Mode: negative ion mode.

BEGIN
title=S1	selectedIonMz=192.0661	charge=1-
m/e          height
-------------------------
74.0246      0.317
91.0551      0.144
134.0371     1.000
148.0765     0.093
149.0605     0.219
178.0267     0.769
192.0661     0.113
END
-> The ion is C10H10NO3-. Retention 5.6 min. CE 35.
Peak formulas, by exact mass: 74.0246 = C2H4NO2-; 91.0551 = C7H7-; 134.0371 = C8H6O2-•; 148.0765 = C9H10NO-; 149.0605 = C9H9O2-; 192.0661 = precursor

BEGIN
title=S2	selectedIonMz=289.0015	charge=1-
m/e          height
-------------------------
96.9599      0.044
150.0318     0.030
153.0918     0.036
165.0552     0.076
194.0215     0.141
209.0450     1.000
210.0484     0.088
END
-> The ion is C10H9O8S-. Likely class: Cinnamic acids and derivatives. Retention 5.6 min. CE 35.
Peak formulas, by exact mass: 96.9599 = HO4S-; 165.0552 = C9H9O3-; 194.0215 = C9H6O5-•; 209.0450 = C10H9O5-

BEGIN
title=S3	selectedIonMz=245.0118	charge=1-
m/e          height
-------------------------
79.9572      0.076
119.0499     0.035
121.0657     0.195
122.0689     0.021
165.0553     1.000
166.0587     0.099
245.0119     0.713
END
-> Ion C9H9O6S-, likely [M-H]- of C9H10O6S; structure open. Retention 5.6 min. CE 35.
Peak formulas, by exact mass: 121.0657 = C8H9O-; 165.0553 = C9H9O3-; 245.0119 = precursor
Ranked candidates for C9H10O6S [M-H]-: 2-[4-(sulfooxy)phenyl]propanoic acid, CC(C(=O)O)c1ccc(OS(=O)(=O)O)cc1: 13%; 3-[4-(sulfooxy)phenyl]propanoic acid, O=C(O)CCc1ccc(OS(=O)(=O)O)cc1: 12%; 3-(3-Hydroxyphenyl)propionic acid sulfate, O=C(O)CCc1cccc(OS(=O)(=O)O)c1: 11%; something else: 64%

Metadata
Mass spectrometer: Thermo Orbitrap Exploris 480
Sample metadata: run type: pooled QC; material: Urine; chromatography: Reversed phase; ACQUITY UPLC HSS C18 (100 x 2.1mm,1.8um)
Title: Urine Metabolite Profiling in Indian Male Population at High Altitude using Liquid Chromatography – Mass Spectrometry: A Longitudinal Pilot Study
